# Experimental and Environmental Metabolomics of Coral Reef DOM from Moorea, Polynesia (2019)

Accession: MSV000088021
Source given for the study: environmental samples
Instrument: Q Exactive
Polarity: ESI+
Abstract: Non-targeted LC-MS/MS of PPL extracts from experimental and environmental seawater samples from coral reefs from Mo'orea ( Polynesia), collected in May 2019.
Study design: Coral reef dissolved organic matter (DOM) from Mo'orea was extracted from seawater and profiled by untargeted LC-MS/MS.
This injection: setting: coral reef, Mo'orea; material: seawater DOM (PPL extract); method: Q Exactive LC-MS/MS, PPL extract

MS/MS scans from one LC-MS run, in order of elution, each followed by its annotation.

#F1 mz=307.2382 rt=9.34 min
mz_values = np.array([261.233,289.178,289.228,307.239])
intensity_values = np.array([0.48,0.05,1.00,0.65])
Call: Likely formula C18H30N2O2 ([M+H]+, ion C18H31N2O2+).
Assigned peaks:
  261.233 C17H29N2+
  289.228 C18H29N2O+
  307.239 C18H31N2O2+ precursor

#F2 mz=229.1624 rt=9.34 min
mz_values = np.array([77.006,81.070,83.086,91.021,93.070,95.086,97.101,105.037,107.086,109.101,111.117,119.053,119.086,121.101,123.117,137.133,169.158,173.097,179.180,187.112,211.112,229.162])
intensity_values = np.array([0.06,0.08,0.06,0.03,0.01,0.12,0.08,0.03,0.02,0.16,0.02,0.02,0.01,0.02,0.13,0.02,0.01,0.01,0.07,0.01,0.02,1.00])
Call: Likely formula C13H24OS ([M+H]+, ion C13H25OS+).
Assigned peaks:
  77.006 C2H5OS+
  81.070 C6H9+
  83.086 C6H11+
  91.021 C3H7OS+
  93.070 C7H9+
  95.086 C7H11+
  97.101 C7H13+
  105.037 C4H9OS+
  107.086 C8H11+
  109.101 C8H13+
  111.117 C8H15+
  119.053 C5H11OS+
  119.086 C9H11+
  121.101 C9H13+
  123.117 C9H15+
  137.133 C10H17+
  169.158 C11H21O+
  179.180 C13H23+
  229.162 C13H25OS+ precursor

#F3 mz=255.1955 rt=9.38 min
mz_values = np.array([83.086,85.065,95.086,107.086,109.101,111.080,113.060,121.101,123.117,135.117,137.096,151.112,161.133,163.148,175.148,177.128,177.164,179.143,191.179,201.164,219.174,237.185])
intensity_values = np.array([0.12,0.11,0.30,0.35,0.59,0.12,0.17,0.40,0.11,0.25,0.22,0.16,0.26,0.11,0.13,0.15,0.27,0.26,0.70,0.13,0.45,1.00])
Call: The ion is C15H27O3+.
Assigned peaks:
  83.086 C6H11+
  85.065 C5H9O+
  95.086 C7H11+
  107.086 C8H11+
  109.101 C8H13+
  111.080 C7H11O+
  113.060 C6H9O2+
  121.101 C9H13+
  123.117 C9H15+
  135.117 C10H15+
  137.096 C9H13O+
  151.112 C10H15O+
  161.133 C12H17+
  163.148 C12H19+
  175.148 C13H19+
  177.128 C12H17O+
  177.164 C13H21+
  179.143 C12H19O+
  191.179 C14H23+
  201.164 C15H21+
  219.174 C15H23O+
  237.185 C15H25O2+

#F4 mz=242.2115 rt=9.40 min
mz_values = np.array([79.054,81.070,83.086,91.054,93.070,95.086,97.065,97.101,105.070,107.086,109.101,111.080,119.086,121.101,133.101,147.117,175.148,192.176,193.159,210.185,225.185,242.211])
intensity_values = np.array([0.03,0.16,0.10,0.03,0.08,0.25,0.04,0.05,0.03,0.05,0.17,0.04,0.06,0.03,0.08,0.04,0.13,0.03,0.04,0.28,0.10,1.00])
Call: The ion is C14H28NO2+.
Assigned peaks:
  79.054 C6H7+
  81.070 C6H9+
  83.086 C6H11+
  91.054 C7H7+
  93.070 C7H9+
  95.086 C7H11+
  97.065 C6H9O+
  97.101 C7H13+
  105.070 C8H9+
  107.086 C8H11+
  109.101 C8H13+
  111.080 C7H11O+
  119.086 C9H11+
  121.101 C9H13+
  133.101 C10H13+
  147.117 C11H15+
  175.148 C13H19+
  193.159 C13H21O+
  210.185 C13H24NO+
  225.185 C14H25O2+
  242.211 C14H28NO2+ precursor

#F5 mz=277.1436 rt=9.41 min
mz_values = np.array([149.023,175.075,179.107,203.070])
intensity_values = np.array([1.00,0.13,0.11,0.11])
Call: The ion is C16H21O4+.
Assigned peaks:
  149.023 C8H5O3+
  175.075 C11H11O2+
  179.107 C11H15O2+
  203.070 C12H11O3+

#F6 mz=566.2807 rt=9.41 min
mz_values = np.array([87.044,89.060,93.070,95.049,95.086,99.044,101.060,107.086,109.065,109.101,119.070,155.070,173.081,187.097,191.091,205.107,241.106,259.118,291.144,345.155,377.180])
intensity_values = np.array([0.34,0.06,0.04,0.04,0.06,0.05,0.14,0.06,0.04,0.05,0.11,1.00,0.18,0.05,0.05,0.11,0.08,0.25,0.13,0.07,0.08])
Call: Likely formula C25H40O13 ([M+NH4]+, ion C25H44NO13+). Likely class: Carboxylic acids and derivatives.
Structure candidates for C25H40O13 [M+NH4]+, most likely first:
  COC(=O)CC(C)OC(=O)CC(C)OC(=O)CC(C)OC(=O)CC(C)OC(=O)CC(C)OC(=O)CC(C)O (in silico) 0.16
  none of these 0.84
Assigned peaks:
  87.044 C4H7O2+
  89.060 C4H9O2+
  93.070 C7H9+
  95.049 C6H7O+
  95.086 C7H11+
  99.044 C5H7O2+
  101.060 C5H9O2+
  107.086 C8H11+
  109.065 C7H9O+
  109.101 C8H13+
  119.070 C5H11O3+
  155.070 C8H11O3+
  173.081 C8H13O4+
  187.097 C9H15O4+
  191.091 C8H15O5+
  205.107 C9H17O5+
  259.118 C12H19O6+
  291.144 C13H23O7+
  345.155 C16H25O8+
  377.180 C17H29O9+

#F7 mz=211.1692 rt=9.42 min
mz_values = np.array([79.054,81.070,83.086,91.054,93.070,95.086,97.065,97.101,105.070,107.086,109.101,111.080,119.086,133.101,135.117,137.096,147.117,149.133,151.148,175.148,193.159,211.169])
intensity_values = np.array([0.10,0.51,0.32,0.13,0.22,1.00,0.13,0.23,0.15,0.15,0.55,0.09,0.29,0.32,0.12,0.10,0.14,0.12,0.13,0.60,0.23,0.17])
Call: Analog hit: 3-hydroxylauric acid | CCCCCCCCCC(O)CC(=O)O | [M+H-H2O]+ | delta +12.0000 | +C. That gives C13H23O2+. The link is tentative.
Assigned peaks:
  79.054 C6H7+
  81.070 C6H9+
  83.086 C6H11+
  91.054 C7H7+
  93.070 C7H9+
  95.086 C7H11+
  97.065 C6H9O+
  97.101 C7H13+
  105.070 C8H9+
  107.086 C8H11+
  109.101 C8H13+
  111.080 C7H11O+
  133.101 C10H13+
  135.117 C10H15+
  137.096 C9H13O+
  147.117 C11H15+
  149.133 C11H17+
  151.148 C11H19+
  175.148 C13H19+
  193.159 C13H21O+
  211.169 C13H23O2+ precursor

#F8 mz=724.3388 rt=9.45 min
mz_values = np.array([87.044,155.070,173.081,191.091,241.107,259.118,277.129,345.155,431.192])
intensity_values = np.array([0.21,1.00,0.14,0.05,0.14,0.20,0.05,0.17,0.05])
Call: Likely formula C32H50O17 ([M+NH4]+, ion C32H54NO17+). Likely class: Carboxylic acids and derivatives.
Structure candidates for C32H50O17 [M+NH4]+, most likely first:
  CC(O)CC(=O)OC(C)CC(=O)OC(C)CC(=O)OC(C)CC(=O)OC(C)CC(=O)OC(C)CC(=O)OC(C)CC(=O)OC(C)CC(=O)O (in silico) 0.24
  none of these 0.76
Assigned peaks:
  87.044 C4H7O2+
  155.070 C8H11O3+
  173.081 C8H13O4+
  191.091 C8H15O5+
  241.107 C12H17O5+
  259.118 C12H19O6+
  277.129 C12H21O7+
  345.155 C16H25O8+
  431.192 C20H31O10+

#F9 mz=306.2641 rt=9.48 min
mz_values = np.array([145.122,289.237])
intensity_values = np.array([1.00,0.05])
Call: Ion formula probably C16H36NO4+.
Assigned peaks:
  145.122 C8H17O2+
  289.237 C16H33O4+

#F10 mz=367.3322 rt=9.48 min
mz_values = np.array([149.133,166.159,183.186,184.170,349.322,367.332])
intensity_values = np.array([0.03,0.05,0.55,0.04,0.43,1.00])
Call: The ion is C22H43N2O2+. Likely class: Lactams.
Assigned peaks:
  149.133 C11H17+
  166.159 C11H20N+
  183.186 C11H23N2+
  184.170 C11H22NO+
  349.322 C22H41N2O+
  367.332 C22H43N2O2+ precursor

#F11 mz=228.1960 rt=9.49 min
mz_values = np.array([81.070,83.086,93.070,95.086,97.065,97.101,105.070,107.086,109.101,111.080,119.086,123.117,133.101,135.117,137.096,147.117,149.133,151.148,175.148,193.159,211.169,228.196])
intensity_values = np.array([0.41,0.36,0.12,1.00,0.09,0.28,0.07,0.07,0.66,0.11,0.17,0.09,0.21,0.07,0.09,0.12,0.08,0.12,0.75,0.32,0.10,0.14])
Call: The ion is C13H26NO2+. Likely class: Fatty Acyls.
Assigned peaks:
  81.070 C6H9+
  83.086 C6H11+
  93.070 C7H9+
  95.086 C7H11+
  97.065 C6H9O+
  97.101 C7H13+
  105.070 C8H9+
  107.086 C8H11+
  109.101 C8H13+
  111.080 C7H11O+
  119.086 C9H11+
  123.117 C9H15+
  133.101 C10H13+
  135.117 C10H15+
  147.117 C11H15+
  149.133 C11H17+
  151.148 C11H19+
  175.148 C13H19+
  193.159 C13H21O+
  211.169 C13H23O2+
  228.196 C13H26NO2+ precursor

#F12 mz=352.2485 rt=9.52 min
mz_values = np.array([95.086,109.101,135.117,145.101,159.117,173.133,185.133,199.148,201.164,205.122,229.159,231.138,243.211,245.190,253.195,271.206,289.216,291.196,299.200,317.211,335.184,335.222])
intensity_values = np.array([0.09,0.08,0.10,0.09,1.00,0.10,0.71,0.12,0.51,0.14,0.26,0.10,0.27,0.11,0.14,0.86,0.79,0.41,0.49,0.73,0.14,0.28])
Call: Likely formula C20H30O4 ([M+NH4]+, ion C20H34NO4+).
Assigned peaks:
  95.086 C7H11+
  109.101 C8H13+
  135.117 C10H15+
  145.101 C11H13+
  159.117 C12H15+
  173.133 C13H17+
  185.133 C14H17+
  201.164 C15H21+
  205.122 C13H17O2+
  243.211 C18H27+
  245.190 C17H25O+
  253.195 C19H25+
  271.206 C19H27O+
  289.216 C19H29O2+
  291.196 C18H27O3+
  299.200 C20H27O2+
  317.211 C20H29O3+
  335.222 C20H31O4+

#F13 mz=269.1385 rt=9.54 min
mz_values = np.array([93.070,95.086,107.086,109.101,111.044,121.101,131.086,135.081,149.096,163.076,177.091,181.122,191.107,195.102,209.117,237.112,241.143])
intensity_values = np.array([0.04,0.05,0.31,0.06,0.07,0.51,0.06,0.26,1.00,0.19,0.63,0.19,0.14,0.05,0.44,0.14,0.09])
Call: The ion is C14H21O5+.
Assigned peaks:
  93.070 C7H9+
  95.086 C7H11+
  107.086 C8H11+
  109.101 C8H13+
  111.044 C6H7O2+
  121.101 C9H13+
  131.086 C10H11+
  135.081 C9H11O+
  149.096 C10H13O+
  163.076 C10H11O2+
  177.091 C11H13O2+
  181.122 C11H17O2+
  191.107 C12H15O2+
  195.102 C11H15O3+
  209.117 C12H17O3+
  237.112 C13H17O4+
  241.143 C13H21O4+

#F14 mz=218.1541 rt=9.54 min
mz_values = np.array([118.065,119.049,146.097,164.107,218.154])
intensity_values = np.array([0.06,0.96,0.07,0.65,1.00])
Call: Likely formula C14H19NO ([M+H]+, ion C14H20NO+). Likely class: Benzene and substituted derivatives.
Assigned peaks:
  118.065 C8H8N+
  119.049 C8H7O+
  146.097 C10H12N+
  164.107 C10H14NO+
  218.154 C14H20NO+ precursor

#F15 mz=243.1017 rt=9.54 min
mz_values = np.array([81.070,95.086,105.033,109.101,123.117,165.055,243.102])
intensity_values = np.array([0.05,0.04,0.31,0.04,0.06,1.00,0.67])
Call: The ion is C15H15O3+. Likely class: Benzene and substituted derivatives.
Assigned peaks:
  81.070 C6H9+
  95.086 C7H11+
  105.033 C7H5O+
  165.055 C9H9O3+
  243.102 C15H15O3+ precursor

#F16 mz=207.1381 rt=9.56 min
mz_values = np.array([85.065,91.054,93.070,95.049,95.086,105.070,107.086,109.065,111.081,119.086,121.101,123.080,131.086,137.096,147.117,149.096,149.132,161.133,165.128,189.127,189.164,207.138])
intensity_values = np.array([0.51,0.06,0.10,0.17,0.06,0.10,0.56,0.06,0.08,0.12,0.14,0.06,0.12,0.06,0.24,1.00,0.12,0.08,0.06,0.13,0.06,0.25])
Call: The ion is C13H19O2+.
Assigned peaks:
  85.065 C5H9O+
  91.054 C7H7+
  93.070 C7H9+
  95.049 C6H7O+
  95.086 C7H11+
  105.070 C8H9+
  107.086 C8H11+
  109.065 C7H9O+
  111.081 C7H11O+
  119.086 C9H11+
  121.101 C9H13+
  123.080 C8H11O+
  131.086 C10H11+
  137.096 C9H13O+
  147.117 C11H15+
  149.096 C10H13O+
  149.132 C11H17+
  161.133 C12H17+
  165.128 C11H17O+
  189.127 C13H17O+
  207.138 C13H19O2+ precursor

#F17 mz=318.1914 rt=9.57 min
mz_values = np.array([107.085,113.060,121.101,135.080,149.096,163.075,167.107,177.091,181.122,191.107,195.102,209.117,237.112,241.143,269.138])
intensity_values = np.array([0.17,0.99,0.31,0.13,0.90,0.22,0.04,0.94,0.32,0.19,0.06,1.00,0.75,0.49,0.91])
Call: Likely formula C15H24O6 ([M+NH4]+, ion C15H28NO6+).
Assigned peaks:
  107.085 C8H11+
  113.060 C6H9O2+
  121.101 C9H13+
  135.080 C9H11O+
  149.096 C10H13O+
  163.075 C10H11O2+
  167.107 C10H15O2+
  181.122 C11H17O2+
  191.107 C12H15O2+
  209.117 C12H17O3+
  237.112 C13H17O4+
  241.143 C13H21O4+
  269.138 C14H21O5+

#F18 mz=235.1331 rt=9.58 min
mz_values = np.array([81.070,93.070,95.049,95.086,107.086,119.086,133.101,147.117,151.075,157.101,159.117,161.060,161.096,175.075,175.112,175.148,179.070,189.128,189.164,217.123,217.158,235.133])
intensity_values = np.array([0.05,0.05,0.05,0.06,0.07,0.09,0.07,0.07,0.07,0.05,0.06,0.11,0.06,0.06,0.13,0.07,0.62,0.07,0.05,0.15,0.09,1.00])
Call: The ion is C14H19O3+.
Assigned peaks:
  81.070 C6H9+
  93.070 C7H9+
  95.049 C6H7O+
  95.086 C7H11+
  107.086 C8H11+
  119.086 C9H11+
  133.101 C10H13+
  147.117 C11H15+
  151.075 C9H11O2+
  157.101 C12H13+
  159.117 C12H15+
  161.060 C10H9O2+
  161.096 C11H13O+
  175.075 C11H11O2+
  175.112 C12H15O+
  179.070 C10H11O3+
  189.128 C13H17O+
  217.123 C14H17O2+
  235.133 C14H19O3+ precursor

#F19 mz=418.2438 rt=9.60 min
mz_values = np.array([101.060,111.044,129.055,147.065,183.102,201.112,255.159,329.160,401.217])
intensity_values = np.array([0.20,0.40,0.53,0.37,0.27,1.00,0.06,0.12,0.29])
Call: C20H32O8, [M+NH4]+: (AA-BD)2 cylic or an isomer (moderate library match). O=C1CCCCC(=O)OCCCCOC(=O)CCCCC(=O)OCCCCO1.
Assigned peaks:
  101.060 C5H9O2+
  111.044 C6H7O2+
  129.055 C6H9O3+
  147.065 C6H11O4+
  183.102 C10H15O3+
  201.112 C10H17O4+
  255.159 C14H23O4+
  401.217 C20H33O8+

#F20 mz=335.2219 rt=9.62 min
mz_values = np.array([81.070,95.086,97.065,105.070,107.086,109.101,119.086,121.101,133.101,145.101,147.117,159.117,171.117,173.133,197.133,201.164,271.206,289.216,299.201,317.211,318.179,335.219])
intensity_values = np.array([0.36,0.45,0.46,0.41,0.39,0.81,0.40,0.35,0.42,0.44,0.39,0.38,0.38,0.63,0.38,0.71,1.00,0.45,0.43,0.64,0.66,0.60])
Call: Likely formula C20H30O4 ([M+H]+, ion C20H31O4+).
Assigned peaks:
  81.070 C6H9+
  95.086 C7H11+
  97.065 C6H9O+
  105.070 C8H9+
  107.086 C8H11+
  109.101 C8H13+
  119.086 C9H11+
  121.101 C9H13+
  133.101 C10H13+
  145.101 C11H13+
  147.117 C11H15+
  159.117 C12H15+
  171.117 C13H15+
  173.133 C13H17+
  201.164 C15H21+
  271.206 C19H27O+
  289.216 C19H29O2+
  299.201 C20H27O2+
  317.211 C20H29O3+
  335.219 C20H31O4+ precursor

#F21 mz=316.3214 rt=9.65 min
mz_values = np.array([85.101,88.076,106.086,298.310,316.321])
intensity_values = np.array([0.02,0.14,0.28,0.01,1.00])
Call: The ion is C19H42NO2+.
Assigned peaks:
  85.101 C6H13+
  298.310 C19H40NO+
  316.321 C19H42NO2+ precursor

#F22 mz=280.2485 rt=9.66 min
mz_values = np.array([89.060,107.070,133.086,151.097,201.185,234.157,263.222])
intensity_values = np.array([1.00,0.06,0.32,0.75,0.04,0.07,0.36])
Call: Likely formula C14H30O4 ([M+NH4]+, ion C14H34NO4+). Likely class: Organooxygen compounds.
Structure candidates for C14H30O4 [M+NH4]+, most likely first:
  2-[2-(2-octoxyethoxy)ethoxy]ethanol, CCCCCCCCOCCOCCOCCO 0.43
  none of these 0.57
Assigned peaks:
  107.070 C4H11O3+
  151.097 C6H15O4+
  201.185 C12H25O2+
  263.222 C14H31O4+

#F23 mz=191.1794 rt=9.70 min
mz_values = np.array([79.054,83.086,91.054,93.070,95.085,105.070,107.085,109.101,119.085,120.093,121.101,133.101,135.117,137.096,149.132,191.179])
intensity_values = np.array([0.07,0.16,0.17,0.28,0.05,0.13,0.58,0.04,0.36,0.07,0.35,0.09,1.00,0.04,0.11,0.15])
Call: The ion is C14H23+. May be an in-source fragment.
Assigned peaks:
  79.054 C6H7+
  83.086 C6H11+
  91.054 C7H7+
  93.070 C7H9+
  95.085 C7H11+
  105.070 C8H9+
  107.085 C8H11+
  109.101 C8H13+
  119.085 C9H11+
  121.101 C9H13+
  133.101 C10H13+
  135.117 C10H15+
  149.132 C11H17+
  191.179 C14H23+ precursor

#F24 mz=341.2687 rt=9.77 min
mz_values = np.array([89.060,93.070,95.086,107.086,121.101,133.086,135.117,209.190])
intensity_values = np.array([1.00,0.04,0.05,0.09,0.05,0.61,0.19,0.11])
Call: The ion is C20H37O4+.
Assigned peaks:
  93.070 C7H9+
  95.086 C7H11+
  107.086 C8H11+
  121.101 C9H13+
  135.117 C10H15+
  209.190 C14H25O+

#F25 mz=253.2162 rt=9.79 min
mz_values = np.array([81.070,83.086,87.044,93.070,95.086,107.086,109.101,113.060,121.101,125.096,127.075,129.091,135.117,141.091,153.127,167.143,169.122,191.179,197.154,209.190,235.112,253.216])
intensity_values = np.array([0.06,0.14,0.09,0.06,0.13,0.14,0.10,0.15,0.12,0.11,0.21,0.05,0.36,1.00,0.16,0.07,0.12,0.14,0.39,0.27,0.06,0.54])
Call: The ion is C16H29O2+.
Assigned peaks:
  81.070 C6H9+
  83.086 C6H11+
  87.044 C4H7O2+
  93.070 C7H9+
  95.086 C7H11+
  107.086 C8H11+
  109.101 C8H13+
  113.060 C6H9O2+
  121.101 C9H13+
  125.096 C8H13O+
  127.075 C7H11O2+
  129.091 C7H13O2+
  135.117 C10H15+
  141.091 C8H13O2+
  153.127 C10H17O+
  167.143 C11H19O+
  169.122 C10H17O2+
  191.179 C14H23+
  197.154 C12H21O2+
  209.190 C14H25O+
  253.216 C16H29O2+ precursor
